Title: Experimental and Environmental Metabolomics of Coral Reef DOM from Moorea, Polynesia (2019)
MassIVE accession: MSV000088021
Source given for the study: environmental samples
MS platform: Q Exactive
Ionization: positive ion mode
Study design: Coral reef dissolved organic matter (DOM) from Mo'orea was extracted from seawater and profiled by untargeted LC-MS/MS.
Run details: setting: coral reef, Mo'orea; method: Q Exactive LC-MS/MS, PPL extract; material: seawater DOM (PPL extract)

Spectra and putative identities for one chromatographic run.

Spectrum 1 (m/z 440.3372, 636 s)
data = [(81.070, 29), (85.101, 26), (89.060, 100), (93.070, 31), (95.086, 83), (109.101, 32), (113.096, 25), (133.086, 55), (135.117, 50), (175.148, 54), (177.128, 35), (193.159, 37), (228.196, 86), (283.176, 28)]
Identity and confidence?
Ion formula C25H46NO5+; adduct and structure open. (p = 0.96).
Peak formulas, by exact mass: 81.070 C6H9+; 85.101 C6H13+; 93.070 C7H9+; 95.086 C7H11+; 109.101 C8H13+; 113.096 C7H13O+; 135.117 C10H15+; 175.148 C13H19+; 177.128 C12H17O+; 193.159 C13H21O+; 228.196 C13H26NO2+

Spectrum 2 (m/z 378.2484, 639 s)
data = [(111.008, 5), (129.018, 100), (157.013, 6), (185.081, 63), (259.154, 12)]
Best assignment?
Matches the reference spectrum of Tributyl citrate. Formula C18H32O7, ion [M+NH4]+, structure C(=O)(CC(O)(CC(=O)OCCCC)C(=O)OCCCC)OCCCC. (Organic acids and derivatives > Carboxylic acids and derivatives).
Peak formulas, by exact mass: 111.008 C5H3O3+; 129.018 C5H5O4+; 157.013 C6H5O5+; 185.081 C9H13O4+; 259.154 C13H23O5+

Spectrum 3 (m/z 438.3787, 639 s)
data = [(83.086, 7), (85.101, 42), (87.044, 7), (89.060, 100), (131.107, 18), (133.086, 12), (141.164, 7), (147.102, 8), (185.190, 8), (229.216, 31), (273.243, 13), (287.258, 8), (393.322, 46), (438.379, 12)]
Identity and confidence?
Likely formula C23H48O6 ([M+NH4]+, ion C23H52NO6+). Class: Organooxygen compounds. (p = 0.99).
Peak formulas, by exact mass: 83.086 C6H11+; 85.101 C6H13+; 87.044 C4H7O2+; 131.107 C7H15O2+; 141.164 C10H21+; 147.102 C7H15O3+; 185.190 C12H25O+; 229.216 C14H29O2+; 393.322 C21H45O6+; 438.379 precursor

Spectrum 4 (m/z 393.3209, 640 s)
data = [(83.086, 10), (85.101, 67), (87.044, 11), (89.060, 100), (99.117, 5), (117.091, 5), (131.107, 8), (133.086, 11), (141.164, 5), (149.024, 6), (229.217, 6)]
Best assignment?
Likely formula C21H44O6 ([M+H]+, ion C21H45O6+). (p = 0.99).
Peak formulas, by exact mass: 83.086 C6H11+; 85.101 C6H13+; 87.044 C4H7O2+; 99.117 C7H15+; 117.091 C6H13O2+; 131.107 C7H15O2+; 141.164 C10H21+; 229.217 C14H29O2+

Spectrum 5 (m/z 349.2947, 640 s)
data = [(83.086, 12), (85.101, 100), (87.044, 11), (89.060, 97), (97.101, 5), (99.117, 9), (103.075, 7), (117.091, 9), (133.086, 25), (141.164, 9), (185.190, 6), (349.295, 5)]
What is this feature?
Ion formula C19H41O5+; adduct and structure open. Class: Organooxygen compounds. (p = 1.00).
Peak formulas, by exact mass: 83.086 C6H11+; 85.101 C6H13+; 87.044 C4H7O2+; 97.101 C7H13+; 99.117 C7H15+; 103.075 C5H11O2+; 117.091 C6H13O2+; 141.164 C10H21+; 185.190 C12H25O+; 349.295 precursor

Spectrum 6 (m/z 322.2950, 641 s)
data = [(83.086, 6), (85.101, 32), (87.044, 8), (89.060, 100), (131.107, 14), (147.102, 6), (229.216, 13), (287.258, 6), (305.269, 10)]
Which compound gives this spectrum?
Likely formula C17H36O4 ([M+NH4]+, ion C17H40NO4+). Class: Organooxygen compounds. (p = 0.99).
Possible structures for C17H36O4 [M+NH4]+ (probability): CCCCCCCCCCOCCOCCOCC(C)O (in silico): 0.16; something else: 0.84
Peak formulas, by exact mass: 83.086 C6H11+; 85.101 C6H13+; 87.044 C4H7O2+; 131.107 C7H15O2+; 147.102 C7H15O3+; 229.216 C14H29O2+; 287.258 C17H35O3+; 305.269 C17H37O4+

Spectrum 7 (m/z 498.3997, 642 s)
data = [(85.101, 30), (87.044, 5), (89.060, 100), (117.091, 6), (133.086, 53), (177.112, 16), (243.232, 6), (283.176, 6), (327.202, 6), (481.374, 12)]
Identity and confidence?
Likely formula C25H52O8 ([M+NH4]+, ion C25H56NO8+). Class: Organooxygen compounds. (p = 0.99).
Possible structures for C25H52O8 [M+NH4]+ (probability): CCCCCCCCCCCOCCOCCOCCOCCOCCOCCOCCO: 0.54; something else: 0.46
Peak formulas, by exact mass: 85.101 C6H13+; 87.044 C4H7O2+; 89.060 C4H9O2+; 117.091 C6H13O2+; 133.086 C6H13O3+; 177.112 C8H17O4+; 243.232 C15H31O2+; 283.176 C12H27O7+; 327.202 C14H31O8+; 481.374 C25H53O8+

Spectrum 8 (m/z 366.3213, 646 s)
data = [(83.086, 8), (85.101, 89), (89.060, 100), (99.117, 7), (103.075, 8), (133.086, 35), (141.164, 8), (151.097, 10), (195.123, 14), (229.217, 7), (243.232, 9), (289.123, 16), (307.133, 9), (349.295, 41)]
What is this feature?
Likely formula C19H40O5 ([M+NH4]+, ion C19H44NO5+). Class: Organooxygen compounds. (p = 0.99).
Peak formulas, by exact mass: 83.086 C6H11+; 85.101 C6H13+; 99.117 C7H15+; 103.075 C5H11O2+; 141.164 C10H21+; 151.097 C6H15O4+; 195.123 C8H19O5+; 349.295 C19H41O5+

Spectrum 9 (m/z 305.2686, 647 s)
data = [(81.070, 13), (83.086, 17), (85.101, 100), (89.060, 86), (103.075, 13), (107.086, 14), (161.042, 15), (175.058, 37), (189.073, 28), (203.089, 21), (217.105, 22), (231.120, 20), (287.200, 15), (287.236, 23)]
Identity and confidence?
Likely formula C17H36O4 ([M+H]+, ion C17H37O4+). Class: Organooxygen compounds. (p = 0.95).
Peak formulas, by exact mass: 81.070 C6H9+; 83.086 C6H11+; 85.101 C6H13+; 103.075 C5H11O2+; 107.086 C8H11+

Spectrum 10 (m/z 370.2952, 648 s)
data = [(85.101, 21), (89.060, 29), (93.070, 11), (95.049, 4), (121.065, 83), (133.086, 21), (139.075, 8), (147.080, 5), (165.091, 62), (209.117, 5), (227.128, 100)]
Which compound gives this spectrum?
Likely formula C21H36O4 ([M+NH4]+, ion C21H40NO4+). Class: Phenol ethers. (p = 0.99).
Possible structures for C21H36O4 [M+NH4]+ (probability): CCCCCCC(C)(C)c1ccc(OCCOCCOCCO)cc1: 0.29; something else: 0.71
Peak formulas, by exact mass: 85.101 C6H13+; 93.070 C7H9+; 95.049 C6H7O+; 121.065 C8H9O+; 139.075 C8H11O2+; 147.080 C10H11O+; 165.091 C10H13O2+; 227.128 C12H19O4+

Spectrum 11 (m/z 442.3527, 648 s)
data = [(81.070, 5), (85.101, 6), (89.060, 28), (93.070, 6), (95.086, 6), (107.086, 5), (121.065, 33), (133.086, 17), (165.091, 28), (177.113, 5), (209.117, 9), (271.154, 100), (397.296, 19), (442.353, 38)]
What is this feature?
Ion formula C25H48NO5+; adduct and structure open. (p = 0.99).
Peak formulas, by exact mass: 81.070 C6H9+; 85.101 C6H13+; 93.070 C7H9+; 95.086 C7H11+; 107.086 C8H11+; 121.065 C8H9O+; 165.091 C10H13O2+; 209.117 C12H17O3+; 271.154 C14H23O5+; 397.296 C23H41O5+; 442.353 precursor

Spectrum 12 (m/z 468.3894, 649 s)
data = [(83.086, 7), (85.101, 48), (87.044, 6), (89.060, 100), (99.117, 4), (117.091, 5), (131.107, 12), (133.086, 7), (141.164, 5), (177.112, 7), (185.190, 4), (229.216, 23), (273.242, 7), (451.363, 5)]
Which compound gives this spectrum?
Likely formula C24H50O7 ([M+NH4]+, ion C24H54NO7+). Class: Organooxygen compounds. (p = 0.99).
Peak formulas, by exact mass: 83.086 C6H11+; 85.101 C6H13+; 87.044 C4H7O2+; 99.117 C7H15+; 117.091 C6H13O2+; 131.107 C7H15O2+; 141.164 C10H21+; 185.190 C12H25O+; 229.216 C14H29O2+; 451.363 C24H51O7+

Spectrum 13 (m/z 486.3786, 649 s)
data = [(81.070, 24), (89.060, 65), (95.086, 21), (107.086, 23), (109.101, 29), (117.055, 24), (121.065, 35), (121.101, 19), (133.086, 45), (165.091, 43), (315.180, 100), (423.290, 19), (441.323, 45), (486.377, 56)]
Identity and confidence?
Likely formula C27H48O6 ([M+NH4]+, ion C27H52NO6+). (p = 0.91).
Peak formulas, by exact mass: 81.070 C6H9+; 95.086 C7H11+; 107.086 C8H11+; 109.101 C8H13+; 117.055 C5H9O3+; 121.065 C8H9O+; 121.101 C9H13+; 165.091 C10H13O2+; 315.180 C16H27O6+; 486.377 precursor

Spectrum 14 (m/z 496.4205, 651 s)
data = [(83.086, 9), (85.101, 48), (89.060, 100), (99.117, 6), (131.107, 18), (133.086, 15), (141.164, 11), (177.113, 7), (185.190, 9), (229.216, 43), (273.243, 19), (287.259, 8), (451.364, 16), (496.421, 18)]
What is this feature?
Likely formula C26H54O7 ([M+NH4]+, ion C26H58NO7+). Class: Organooxygen compounds. (p = 0.96).
Peak formulas, by exact mass: 83.086 C6H11+; 85.101 C6H13+; 99.117 C7H15+; 131.107 C7H15O2+; 141.164 C10H21+; 185.190 C12H25O+; 229.216 C14H29O2+; 451.364 C24H51O7+; 496.421 precursor

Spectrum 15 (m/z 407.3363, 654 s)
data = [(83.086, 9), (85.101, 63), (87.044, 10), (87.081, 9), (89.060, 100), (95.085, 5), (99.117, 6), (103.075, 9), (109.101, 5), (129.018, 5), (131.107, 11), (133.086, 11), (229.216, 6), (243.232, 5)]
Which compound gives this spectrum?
Likely formula C22H46O6 ([M+H]+, ion C22H47O6+). Class: Organooxygen compounds. (p = 0.97).
Peak formulas, by exact mass: 83.086 C6H11+; 85.101 C6H13+; 87.044 C4H7O2+; 87.081 C5H11O+; 95.085 C7H11+; 99.117 C7H15+; 103.075 C5H11O2+; 109.101 C8H13+; 131.107 C7H15O2+; 229.216 C14H29O2+; 243.232 C15H31O2+

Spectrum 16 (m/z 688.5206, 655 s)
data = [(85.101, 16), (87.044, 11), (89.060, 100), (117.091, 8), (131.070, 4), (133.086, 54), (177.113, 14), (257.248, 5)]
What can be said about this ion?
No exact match. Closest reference: Polidocanol, CCCCCCCCCCCCOCCOCCOCCOCCOCCOCCOCCOCCOCCO ([M+NH4]+ 600.4681), shifted by +88.0524 (+C4H8O2). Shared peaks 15, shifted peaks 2. Likely C34H70O12, observed as [M+NH4]+. The formula is firmer than the structure.
Peak formulas, by exact mass: 85.101 C6H13+; 87.044 C4H7O2+; 89.060 C4H9O2+; 117.091 C6H13O2+; 131.070 C6H11O3+; 133.086 C6H13O3+; 177.113 C8H17O4+; 257.248 C16H33O2+

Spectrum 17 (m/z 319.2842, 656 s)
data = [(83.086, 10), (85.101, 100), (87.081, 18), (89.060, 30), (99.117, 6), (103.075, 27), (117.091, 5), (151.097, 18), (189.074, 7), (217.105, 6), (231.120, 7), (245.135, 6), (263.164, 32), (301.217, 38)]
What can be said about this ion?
Likely formula C18H38O4 ([M+H]+, ion C18H39O4+). (p = 0.96).
Peak formulas, by exact mass: 83.086 C6H11+; 85.101 C6H13+; 87.081 C5H11O+; 99.117 C7H15+; 103.075 C5H11O2+; 117.091 C6H13O2+; 151.097 C6H15O4+

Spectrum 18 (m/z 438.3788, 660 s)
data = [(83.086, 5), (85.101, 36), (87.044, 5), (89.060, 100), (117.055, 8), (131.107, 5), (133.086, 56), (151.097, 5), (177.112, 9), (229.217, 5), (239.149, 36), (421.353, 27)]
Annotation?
Likely formula C23H48O6 ([M+NH4]+, ion C23H52NO6+). Class: Organooxygen compounds. (p = 0.97).
Possible structures for C23H48O6 [M+NH4]+ (probability): 2-[2-[2-[2-(2-tridecoxyethoxy)ethoxy]ethoxy]ethoxy]ethanol, CCCCCCCCCCCCCOCCOCCOCCOCCOCCO: 0.30; something else: 0.70
Peak formulas, by exact mass: 83.086 C6H11+; 85.101 C6H13+; 87.044 C4H7O2+; 117.055 C5H9O3+; 131.107 C7H15O2+; 151.097 C6H15O4+; 229.217 C14H29O2+; 239.149 C10H23O6+; 421.353 C23H49O6+

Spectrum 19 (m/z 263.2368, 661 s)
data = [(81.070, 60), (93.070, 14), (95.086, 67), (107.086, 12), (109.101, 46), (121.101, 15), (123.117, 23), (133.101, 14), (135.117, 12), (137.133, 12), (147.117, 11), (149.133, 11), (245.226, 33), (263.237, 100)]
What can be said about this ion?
Ion formula C18H31O+; adduct and structure open. Class: Fatty Acyls. (p = 1.00).
Peak formulas, by exact mass: 81.070 C6H9+; 93.070 C7H9+; 95.086 C7H11+; 107.086 C8H11+; 109.101 C8H13+; 121.101 C9H13+; 123.117 C9H15+; 133.101 C10H13+; 135.117 C10H15+; 137.133 C10H17+; 147.117 C11H15+; 149.133 C11H17+; 245.226 C18H29+; 263.237 precursor

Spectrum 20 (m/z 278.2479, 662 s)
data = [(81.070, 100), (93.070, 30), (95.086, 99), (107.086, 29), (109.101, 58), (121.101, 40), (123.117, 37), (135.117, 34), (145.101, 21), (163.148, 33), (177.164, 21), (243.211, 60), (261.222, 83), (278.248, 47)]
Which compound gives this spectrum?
Ion formula C18H32NO+; adduct and structure open. (p = 0.96).
Peak formulas, by exact mass: 81.070 C6H9+; 93.070 C7H9+; 95.086 C7H11+; 107.086 C8H11+; 109.101 C8H13+; 121.101 C9H13+; 123.117 C9H15+; 135.117 C10H15+; 145.101 C11H13+; 163.148 C12H19+; 177.164 C13H21+; 243.211 C18H27+; 261.222 C18H29O+; 278.248 precursor
